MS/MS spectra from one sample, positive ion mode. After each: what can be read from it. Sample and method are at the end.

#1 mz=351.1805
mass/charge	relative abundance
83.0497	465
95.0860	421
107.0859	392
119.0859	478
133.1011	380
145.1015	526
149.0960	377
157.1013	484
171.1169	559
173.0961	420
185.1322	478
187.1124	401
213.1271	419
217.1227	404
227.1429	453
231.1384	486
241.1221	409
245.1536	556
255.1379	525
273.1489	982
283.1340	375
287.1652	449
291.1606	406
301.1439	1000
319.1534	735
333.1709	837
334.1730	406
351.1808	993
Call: Composition C19H27O6+; not identified further. Estimated probability 1.00. Retention 7.8 min.
Peak formulas, by exact mass: 83.0497 = C5H7O+; 95.0860 = C7H11+; 107.0859 = C8H11+; 119.0859 = C9H11+; 149.0960 = C10H13O+; 157.1013 = C12H13+; 171.1169 = C13H15+; 173.0961 = C12H13O+; 185.1322 = C14H17+; 187.1124 = C13H15O+; 213.1271 = C15H17O+; 217.1227 = C14H17O2+; 227.1429 = C16H19O+; 231.1384 = C15H19O2+; 241.1221 = C16H17O2+; 245.1536 = C16H21O2+; 255.1379 = C17H19O2+; 273.1489 = C17H21O3+; 283.1340 = C18H19O3+; 287.1652 = C18H23O3+; 291.1606 = C17H23O4+; 301.1439 = C18H21O4+; 333.1709 = C19H25O5+; 351.1808 = precursor

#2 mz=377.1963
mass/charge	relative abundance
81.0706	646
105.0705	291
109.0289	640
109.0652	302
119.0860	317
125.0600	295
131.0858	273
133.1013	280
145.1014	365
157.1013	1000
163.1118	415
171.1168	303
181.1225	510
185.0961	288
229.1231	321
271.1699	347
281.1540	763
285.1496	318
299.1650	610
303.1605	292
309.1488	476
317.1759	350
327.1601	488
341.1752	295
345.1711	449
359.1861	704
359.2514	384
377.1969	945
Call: Composition C21H29O6+; not identified further. Estimated probability 1.00. Retention 7.8 min.
Peak formulas, by exact mass: 81.0706 = C6H9+; 105.0705 = C8H9+; 109.0289 = C6H5O2+; 109.0652 = C7H9O+; 119.0860 = C9H11+; 125.0600 = C7H9O2+; 131.0858 = C10H11+; 157.1013 = C12H13+; 163.1118 = C11H15O+; 171.1168 = C13H15+; 181.1225 = C11H17O2+; 185.0961 = C13H13O+; 229.1231 = C15H17O2+; 271.1699 = C18H23O2+; 281.1540 = C19H21O2+; 285.1496 = C18H21O3+; 299.1650 = C19H23O3+; 303.1605 = C18H23O4+; 309.1488 = C20H21O3+; 317.1759 = C19H25O4+; 327.1601 = C20H23O4+; 341.1752 = C21H25O4+; 345.1711 = C20H25O5+; 359.1861 = C21H27O5+; 377.1969 = precursor

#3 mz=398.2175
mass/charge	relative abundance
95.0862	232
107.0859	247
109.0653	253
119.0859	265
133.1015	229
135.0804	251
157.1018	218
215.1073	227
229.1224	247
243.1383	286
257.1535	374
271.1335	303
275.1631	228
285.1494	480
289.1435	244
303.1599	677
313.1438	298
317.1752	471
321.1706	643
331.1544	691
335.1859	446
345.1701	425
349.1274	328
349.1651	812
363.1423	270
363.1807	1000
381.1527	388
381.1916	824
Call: C20H32NO7+; most likely C20H28O7 as [M+NH4]+. No structure assigned. Estimated probability 0.98. Retention 7.7 min.
Peak formulas, by exact mass: 95.0862 = C7H11+; 107.0859 = C8H11+; 109.0653 = C7H9O+; 119.0859 = C9H11+; 135.0804 = C9H11O+; 157.1018 = C12H13+; 215.1073 = C14H15O2+; 257.1535 = C17H21O2+; 271.1335 = C17H19O3+; 285.1494 = C18H21O3+; 289.1435 = C17H21O4+; 303.1599 = C18H23O4+; 313.1438 = C19H21O4+; 317.1752 = C19H25O4+; 321.1706 = C18H25O5+; 331.1544 = C19H23O5+; 335.1859 = C19H27O5+; 345.1701 = C20H25O5+; 349.1651 = C19H25O6+; 363.1807 = C20H27O6+; 381.1916 = C20H29O7+

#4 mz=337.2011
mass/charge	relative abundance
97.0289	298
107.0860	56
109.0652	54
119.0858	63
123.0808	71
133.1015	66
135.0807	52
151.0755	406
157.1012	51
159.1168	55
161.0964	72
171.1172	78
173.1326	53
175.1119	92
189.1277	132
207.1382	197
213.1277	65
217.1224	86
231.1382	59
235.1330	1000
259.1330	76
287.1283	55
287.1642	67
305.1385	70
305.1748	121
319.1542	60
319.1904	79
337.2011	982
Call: Composition C19H29O5+; not identified further. Estimated probability 0.99. Retention 7.8 min.
Peak formulas, by exact mass: 97.0289 = C5H5O2+; 107.0860 = C8H11+; 109.0652 = C7H9O+; 119.0858 = C9H11+; 123.0808 = C8H11O+; 135.0807 = C9H11O+; 151.0755 = C9H11O2+; 157.1012 = C12H13+; 159.1168 = C12H15+; 161.0964 = C11H13O+; 171.1172 = C13H15+; 173.1326 = C13H17+; 175.1119 = C12H15O+; 189.1277 = C13H17O+; 207.1382 = C13H19O2+; 217.1224 = C14H17O2+; 231.1382 = C15H19O2+; 235.1330 = C14H19O3+; 259.1330 = C16H19O3+; 287.1642 = C18H23O3+; 305.1748 = C18H25O4+; 319.1904 = C19H27O4+; 337.2011 = precursor

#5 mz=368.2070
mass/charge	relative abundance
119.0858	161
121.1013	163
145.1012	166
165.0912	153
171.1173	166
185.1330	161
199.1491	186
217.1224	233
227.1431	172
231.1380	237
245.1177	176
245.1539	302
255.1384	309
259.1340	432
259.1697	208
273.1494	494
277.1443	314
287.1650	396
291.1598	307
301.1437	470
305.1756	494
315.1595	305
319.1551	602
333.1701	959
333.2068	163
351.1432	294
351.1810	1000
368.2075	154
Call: C19H30NO6+; most likely C19H26O6 as [M+NH4]+. No structure assigned. Estimated probability 0.97. Retention 7.6 min.
Peak formulas, by exact mass: 119.0858 = C9H11+; 121.1013 = C9H13+; 165.0912 = C10H13O2+; 171.1173 = C13H15+; 185.1330 = C14H17+; 199.1491 = C15H19+; 217.1224 = C14H17O2+; 227.1431 = C16H19O+; 231.1380 = C15H19O2+; 245.1539 = C16H21O2+; 255.1384 = C17H19O2+; 259.1340 = C16H19O3+; 259.1697 = C17H23O2+; 273.1494 = C17H21O3+; 277.1443 = C16H21O4+; 287.1650 = C18H23O3+; 291.1598 = C17H23O4+; 301.1437 = C18H21O4+; 305.1756 = C18H25O4+; 315.1595 = C19H23O4+; 319.1551 = C18H23O5+; 333.1701 = C19H25O5+; 351.1810 = C19H27O6+; 368.2075 = precursor

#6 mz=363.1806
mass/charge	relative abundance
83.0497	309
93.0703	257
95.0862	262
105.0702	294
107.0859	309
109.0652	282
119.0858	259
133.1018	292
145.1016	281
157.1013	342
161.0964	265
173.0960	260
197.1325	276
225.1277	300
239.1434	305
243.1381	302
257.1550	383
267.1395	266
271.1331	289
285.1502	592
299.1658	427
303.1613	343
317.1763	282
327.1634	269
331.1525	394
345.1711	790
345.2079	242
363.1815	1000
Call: Composition C20H27O6+; not identified further. Estimated probability 1.00. Retention 7.7 min.
Peak formulas, by exact mass: 83.0497 = C5H7O+; 93.0703 = C7H9+; 95.0862 = C7H11+; 105.0702 = C8H9+; 107.0859 = C8H11+; 109.0652 = C7H9O+; 119.0858 = C9H11+; 157.1013 = C12H13+; 161.0964 = C11H13O+; 173.0960 = C12H13O+; 197.1325 = C15H17+; 225.1277 = C16H17O+; 239.1434 = C17H19O+; 243.1381 = C16H19O2+; 257.1550 = C17H21O2+; 267.1395 = C18H19O2+; 271.1331 = C17H19O3+; 285.1502 = C18H21O3+; 299.1658 = C19H23O3+; 317.1763 = C19H25O4+; 345.1711 = C20H25O5+; 363.1815 = precursor

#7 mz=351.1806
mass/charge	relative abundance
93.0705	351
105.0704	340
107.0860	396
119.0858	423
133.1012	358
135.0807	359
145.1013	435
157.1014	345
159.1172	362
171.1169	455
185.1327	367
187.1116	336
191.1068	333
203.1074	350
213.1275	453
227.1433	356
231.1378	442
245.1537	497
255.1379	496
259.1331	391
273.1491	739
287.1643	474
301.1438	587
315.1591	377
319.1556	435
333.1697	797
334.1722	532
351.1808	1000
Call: Composition C19H27O6+; not identified further. Estimated probability 1.00. Retention 7.6 min.
Peak formulas, by exact mass: 93.0705 = C7H9+; 105.0704 = C8H9+; 107.0860 = C8H11+; 119.0858 = C9H11+; 135.0807 = C9H11O+; 157.1014 = C12H13+; 159.1172 = C12H15+; 171.1169 = C13H15+; 185.1327 = C14H17+; 187.1116 = C13H15O+; 191.1068 = C12H15O2+; 203.1074 = C13H15O2+; 213.1275 = C15H17O+; 227.1433 = C16H19O+; 231.1378 = C15H19O2+; 245.1537 = C16H21O2+; 255.1379 = C17H19O2+; 259.1331 = C16H19O3+; 273.1491 = C17H21O3+; 287.1643 = C18H23O3+; 301.1438 = C18H21O4+; 315.1591 = C19H23O4+; 319.1556 = C18H23O5+; 333.1697 = C19H25O5+; 351.1808 = precursor

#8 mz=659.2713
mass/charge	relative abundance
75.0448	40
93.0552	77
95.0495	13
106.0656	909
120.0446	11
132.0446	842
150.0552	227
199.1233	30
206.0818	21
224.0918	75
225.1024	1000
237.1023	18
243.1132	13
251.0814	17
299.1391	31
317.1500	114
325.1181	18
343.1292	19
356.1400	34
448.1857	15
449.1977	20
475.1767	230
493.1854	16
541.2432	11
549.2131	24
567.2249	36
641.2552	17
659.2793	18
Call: C35H39N4O9+; most likely C35H38N4O9 as [M+H]+. No structure assigned. Class: Benzene and substituted derivatives. Estimated probability 0.92. Retention 7.7 min.
Structure candidates for C35H38N4O9 [M+H]+, most likely first: O=C(Nc1ccc(Cc2ccc(NC(=O)OCC(O)CO)cc2)cc1)Nc1ccc(Cc2ccc(NC(=O)OCC(O)CO)cc2)cc1 (in silico) 20%; none of these 80%
Peak formulas, by exact mass: 93.0552 = C3H9O3+; 106.0656 = C7H8N+; 132.0446 = C8H6NO+; 150.0552 = C8H8NO2+; 224.0918 = C11H14NO4+; 225.1024 = C14H13N2O+; 317.1500 = C17H21N2O4+; 475.1767 = C28H27O7+; 659.2793 = precursor

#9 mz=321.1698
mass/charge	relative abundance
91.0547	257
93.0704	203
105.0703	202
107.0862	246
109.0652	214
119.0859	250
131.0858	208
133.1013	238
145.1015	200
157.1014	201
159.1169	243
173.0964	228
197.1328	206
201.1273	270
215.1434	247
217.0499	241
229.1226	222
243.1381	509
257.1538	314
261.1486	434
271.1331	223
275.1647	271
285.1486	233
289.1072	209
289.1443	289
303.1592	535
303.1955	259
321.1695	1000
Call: Composition C18H25O5+; not identified further. Estimated probability 1.00. Retention 7.7 min.
Peak formulas, by exact mass: 91.0547 = C7H7+; 93.0704 = C7H9+; 105.0703 = C8H9+; 107.0862 = C8H11+; 109.0652 = C7H9O+; 119.0859 = C9H11+; 131.0858 = C10H11+; 157.1014 = C12H13+; 159.1169 = C12H15+; 173.0964 = C12H13O+; 197.1328 = C15H17+; 201.1273 = C14H17O+; 215.1434 = C15H19O+; 229.1226 = C15H17O2+; 243.1381 = C16H19O2+; 257.1538 = C17H21O2+; 261.1486 = C16H21O3+; 271.1331 = C17H19O3+; 275.1647 = C17H23O3+; 285.1486 = C18H21O3+; 289.1443 = C17H21O4+; 303.1592 = C18H23O4+; 321.1695 = precursor

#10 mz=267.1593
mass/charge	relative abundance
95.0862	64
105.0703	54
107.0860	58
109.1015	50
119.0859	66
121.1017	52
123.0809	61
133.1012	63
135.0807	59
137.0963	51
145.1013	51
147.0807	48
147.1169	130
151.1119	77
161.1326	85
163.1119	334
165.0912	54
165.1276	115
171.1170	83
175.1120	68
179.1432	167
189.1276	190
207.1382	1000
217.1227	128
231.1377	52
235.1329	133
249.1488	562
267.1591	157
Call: Composition C15H23O4+; not identified further. Estimated probability 1.00. Retention 7.7 min.
Peak formulas, by exact mass: 95.0862 = C7H11+; 105.0703 = C8H9+; 107.0860 = C8H11+; 109.1015 = C8H13+; 119.0859 = C9H11+; 121.1017 = C9H13+; 123.0809 = C8H11O+; 135.0807 = C9H11O+; 137.0963 = C9H13O+; 147.0807 = C10H11O+; 147.1169 = C11H15+; 151.1119 = C10H15O+; 161.1326 = C12H17+; 163.1119 = C11H15O+; 165.0912 = C10H13O2+; 165.1276 = C11H17O+; 171.1170 = C13H15+; 175.1120 = C12H15O+; 179.1432 = C12H19O+; 189.1276 = C13H17O+; 207.1382 = C13H19O2+; 217.1227 = C14H17O2+; 235.1329 = C14H19O3+; 249.1488 = C15H21O3+; 267.1591 = precursor

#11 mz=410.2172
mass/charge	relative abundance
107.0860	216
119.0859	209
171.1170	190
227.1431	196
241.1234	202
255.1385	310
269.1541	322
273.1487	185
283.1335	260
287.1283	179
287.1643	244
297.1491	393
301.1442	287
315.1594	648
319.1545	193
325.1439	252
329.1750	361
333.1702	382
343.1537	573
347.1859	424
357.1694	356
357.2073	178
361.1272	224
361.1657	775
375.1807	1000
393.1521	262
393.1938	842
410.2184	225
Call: C21H32NO7+; most likely C21H28O7 as [M+NH4]+. No structure assigned. Estimated probability 0.94. Retention 7.7 min.
Peak formulas, by exact mass: 107.0860 = C8H11+; 119.0859 = C9H11+; 171.1170 = C13H15+; 227.1431 = C16H19O+; 269.1541 = C18H21O2+; 273.1487 = C17H21O3+; 283.1335 = C18H19O3+; 287.1643 = C18H23O3+; 297.1491 = C19H21O3+; 301.1442 = C18H21O4+; 315.1594 = C19H23O4+; 319.1545 = C18H23O5+; 325.1439 = C20H21O4+; 329.1750 = C20H25O4+; 333.1702 = C19H25O5+; 347.1859 = C20H27O5+; 361.1657 = C20H25O6+; 375.1807 = C21H27O6+; 410.2184 = precursor

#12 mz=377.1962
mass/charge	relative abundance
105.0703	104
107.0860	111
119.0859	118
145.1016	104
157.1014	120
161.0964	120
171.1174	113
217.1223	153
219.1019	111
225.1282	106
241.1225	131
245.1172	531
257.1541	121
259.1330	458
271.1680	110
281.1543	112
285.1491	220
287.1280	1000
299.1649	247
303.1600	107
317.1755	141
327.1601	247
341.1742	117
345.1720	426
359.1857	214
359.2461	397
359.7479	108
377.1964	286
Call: Composition C21H29O6+; not identified further. Estimated probability 1.00. Retention 7.9 min.
Peak formulas, by exact mass: 105.0703 = C8H9+; 107.0860 = C8H11+; 119.0859 = C9H11+; 157.1014 = C12H13+; 161.0964 = C11H13O+; 171.1174 = C13H15+; 217.1223 = C14H17O2+; 219.1019 = C13H15O3+; 225.1282 = C16H17O+; 241.1225 = C16H17O2+; 245.1172 = C15H17O3+; 257.1541 = C17H21O2+; 259.1330 = C16H19O3+; 281.1543 = C19H21O2+; 285.1491 = C18H21O3+; 287.1280 = C17H19O4+; 299.1649 = C19H23O3+; 303.1600 = C18H23O4+; 317.1755 = C19H25O4+; 327.1601 = C20H23O4+; 345.1720 = C20H25O5+; 359.1857 = C21H27O5+; 377.1964 = precursor

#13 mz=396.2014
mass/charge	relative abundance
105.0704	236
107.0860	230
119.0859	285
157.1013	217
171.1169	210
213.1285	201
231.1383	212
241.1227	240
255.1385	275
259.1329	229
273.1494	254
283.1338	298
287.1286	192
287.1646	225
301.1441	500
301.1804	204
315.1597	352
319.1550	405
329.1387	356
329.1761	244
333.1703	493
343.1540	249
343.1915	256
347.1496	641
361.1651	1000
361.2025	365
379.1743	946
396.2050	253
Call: C20H30NO7+; most likely C20H26O7 as [M+NH4]+. No structure assigned. Estimated probability 0.94. Retention 7.6 min.
Peak formulas, by exact mass: 105.0704 = C8H9+; 107.0860 = C8H11+; 119.0859 = C9H11+; 157.1013 = C12H13+; 171.1169 = C13H15+; 213.1285 = C15H17O+; 231.1383 = C15H19O2+; 255.1385 = C17H19O2+; 259.1329 = C16H19O3+; 273.1494 = C17H21O3+; 283.1338 = C18H19O3+; 287.1286 = C17H19O4+; 287.1646 = C18H23O3+; 301.1441 = C18H21O4+; 301.1804 = C19H25O3+; 315.1597 = C19H23O4+; 319.1550 = C18H23O5+; 329.1387 = C19H21O5+; 333.1703 = C19H25O5+; 343.1540 = C20H23O5+; 347.1496 = C19H23O6+; 361.1651 = C20H25O6+; 396.2050 = precursor

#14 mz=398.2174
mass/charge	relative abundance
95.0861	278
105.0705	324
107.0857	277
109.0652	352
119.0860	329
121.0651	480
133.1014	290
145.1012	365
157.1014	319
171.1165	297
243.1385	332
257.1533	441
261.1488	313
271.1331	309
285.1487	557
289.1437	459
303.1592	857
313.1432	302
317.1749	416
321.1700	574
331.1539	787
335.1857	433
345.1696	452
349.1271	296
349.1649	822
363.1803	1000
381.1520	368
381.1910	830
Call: C20H32NO7+; most likely C20H28O7 as [M+NH4]+. No structure assigned. Estimated probability 0.96. Retention 7.8 min.
Peak formulas, by exact mass: 95.0861 = C7H11+; 105.0705 = C8H9+; 107.0857 = C8H11+; 109.0652 = C7H9O+; 119.0860 = C9H11+; 121.0651 = C8H9O+; 157.1014 = C12H13+; 171.1165 = C13H15+; 261.1488 = C16H21O3+; 271.1331 = C17H19O3+; 285.1487 = C18H21O3+; 289.1437 = C17H21O4+; 303.1592 = C18H23O4+; 317.1749 = C19H25O4+; 321.1700 = C18H25O5+; 335.1857 = C19H27O5+; 349.1649 = C19H25O6+; 363.1803 = C20H27O6+; 381.1910 = C20H29O7+

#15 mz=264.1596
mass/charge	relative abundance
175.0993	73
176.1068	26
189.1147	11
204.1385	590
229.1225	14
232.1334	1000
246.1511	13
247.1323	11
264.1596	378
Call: C15H22NO3+; most likely C15H21NO3 as [M+H]+. No structure assigned. Estimated probability 0.80. Retention 7.7 min.
Peak formulas, by exact mass: 204.1385 = C13H18NO+; 232.1334 = C14H18NO2+; 264.1596 = precursor

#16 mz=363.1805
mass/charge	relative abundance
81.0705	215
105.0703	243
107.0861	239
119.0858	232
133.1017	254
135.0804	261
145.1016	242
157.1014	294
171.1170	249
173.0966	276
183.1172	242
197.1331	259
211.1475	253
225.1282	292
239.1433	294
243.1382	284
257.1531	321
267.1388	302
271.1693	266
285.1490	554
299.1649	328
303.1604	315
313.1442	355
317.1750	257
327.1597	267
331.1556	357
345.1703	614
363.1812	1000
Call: Composition C20H27O6+; not identified further. Estimated probability 1.00. Retention 7.6 min.
Peak formulas, by exact mass: 81.0705 = C6H9+; 105.0703 = C8H9+; 107.0861 = C8H11+; 119.0858 = C9H11+; 135.0804 = C9H11O+; 157.1014 = C12H13+; 171.1170 = C13H15+; 173.0966 = C12H13O+; 183.1172 = C14H15+; 197.1331 = C15H17+; 225.1282 = C16H17O+; 239.1433 = C17H19O+; 243.1382 = C16H19O2+; 267.1388 = C18H19O2+; 271.1693 = C18H23O2+; 285.1490 = C18H21O3+; 299.1649 = C19H23O3+; 303.1604 = C18H23O4+; 313.1442 = C19H21O4+; 317.1750 = C19H25O4+; 327.1597 = C20H23O4+; 331.1556 = C19H23O5+; 345.1703 = C20H25O5+; 363.1812 = precursor

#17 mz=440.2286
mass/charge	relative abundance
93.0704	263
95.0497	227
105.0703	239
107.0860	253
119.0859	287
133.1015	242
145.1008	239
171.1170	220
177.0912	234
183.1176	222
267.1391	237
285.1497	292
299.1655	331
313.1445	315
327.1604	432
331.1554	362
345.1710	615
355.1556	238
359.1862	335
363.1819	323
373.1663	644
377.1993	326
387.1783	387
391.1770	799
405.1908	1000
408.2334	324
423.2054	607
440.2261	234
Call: C22H34NO8+; most likely C22H30O8 as [M+NH4]+. No structure assigned. Estimated probability 0.96. Retention 7.6 min.
Peak formulas, by exact mass: 93.0704 = C7H9+; 95.0497 = C6H7O+; 105.0703 = C8H9+; 107.0860 = C8H11+; 119.0859 = C9H11+; 171.1170 = C13H15+; 177.0912 = C11H13O2+; 183.1176 = C14H15+; 299.1655 = C19H23O3+; 313.1445 = C19H21O4+; 327.1604 = C20H23O4+; 331.1554 = C19H23O5+; 345.1710 = C20H25O5+; 355.1556 = C21H23O5+; 359.1862 = C21H27O5+; 363.1819 = C20H27O6+; 373.1663 = C21H25O6+; 391.1770 = C21H27O7+; 405.1908 = C22H29O7+; 440.2261 = precursor

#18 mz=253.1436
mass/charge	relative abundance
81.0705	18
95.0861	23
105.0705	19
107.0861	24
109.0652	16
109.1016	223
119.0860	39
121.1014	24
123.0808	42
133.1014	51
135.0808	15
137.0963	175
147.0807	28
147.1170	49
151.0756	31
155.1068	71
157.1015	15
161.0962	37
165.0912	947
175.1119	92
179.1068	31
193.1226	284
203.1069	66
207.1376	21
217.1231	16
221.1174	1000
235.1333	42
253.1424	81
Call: C14H21O4+; most likely C14H20O4 as [M+H]+. No structure assigned. Estimated probability 0.76. Retention 7.8 min.
Peak formulas, by exact mass: 109.1016 = C8H13+; 123.0808 = C8H11O+; 137.0963 = C9H13O+; 147.1170 = C11H15+; 155.1068 = C9H15O2+; 165.0912 = C10H13O2+; 175.1119 = C12H15O+; 193.1226 = C12H17O2+; 203.1069 = C13H15O2+; 221.1174 = C13H17O3+; 235.1333 = C14H19O3+; 253.1424 = precursor

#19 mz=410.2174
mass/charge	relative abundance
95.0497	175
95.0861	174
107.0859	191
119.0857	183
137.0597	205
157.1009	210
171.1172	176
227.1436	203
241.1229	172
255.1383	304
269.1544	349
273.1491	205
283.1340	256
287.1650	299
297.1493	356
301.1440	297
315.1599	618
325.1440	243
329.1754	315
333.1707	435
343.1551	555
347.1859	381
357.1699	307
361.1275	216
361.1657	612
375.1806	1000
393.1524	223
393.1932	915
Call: C21H32NO7+; most likely C21H28O7 as [M+NH4]+. No structure assigned. Estimated probability 0.94. Retention 7.8 min.
Peak formulas, by exact mass: 95.0497 = C6H7O+; 95.0861 = C7H11+; 107.0859 = C8H11+; 119.0857 = C9H11+; 137.0597 = C8H9O2+; 157.1009 = C12H13+; 171.1172 = C13H15+; 227.1436 = C16H19O+; 269.1544 = C18H21O2+; 273.1491 = C17H21O3+; 283.1340 = C18H19O3+; 287.1650 = C18H23O3+; 297.1493 = C19H21O3+; 301.1440 = C18H21O4+; 315.1599 = C19H23O4+; 325.1440 = C20H21O4+; 329.1754 = C20H25O4+; 333.1707 = C19H25O5+; 343.1551 = C20H23O5+; 347.1859 = C20H27O5+; 357.1699 = C21H25O5+; 361.1657 = C20H25O6+; 375.1806 = C21H27O6+; 393.1932 = C21H29O7+

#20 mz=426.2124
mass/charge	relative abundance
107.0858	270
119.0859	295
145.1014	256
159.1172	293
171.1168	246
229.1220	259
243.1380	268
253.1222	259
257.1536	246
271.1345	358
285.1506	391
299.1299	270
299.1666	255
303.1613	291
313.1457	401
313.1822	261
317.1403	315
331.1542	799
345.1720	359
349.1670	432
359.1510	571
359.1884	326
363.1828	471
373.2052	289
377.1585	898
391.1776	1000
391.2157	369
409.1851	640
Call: C21H32NO8+; most likely C21H28O8 as [M+NH4]+. No structure assigned. Estimated probability 0.97. Retention 7.6 min.
Peak formulas, by exact mass: 107.0858 = C8H11+; 119.0859 = C9H11+; 159.1172 = C12H15+; 171.1168 = C13H15+; 243.1380 = C16H19O2+; 257.1536 = C17H21O2+; 317.1403 = C18H21O5+; 331.1542 = C19H23O5+; 345.1720 = C20H25O5+; 359.1510 = C20H23O6+; 391.1776 = C21H27O7+

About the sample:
Source given for the study: environmental samples
MS platform: Q Exactive
Preparation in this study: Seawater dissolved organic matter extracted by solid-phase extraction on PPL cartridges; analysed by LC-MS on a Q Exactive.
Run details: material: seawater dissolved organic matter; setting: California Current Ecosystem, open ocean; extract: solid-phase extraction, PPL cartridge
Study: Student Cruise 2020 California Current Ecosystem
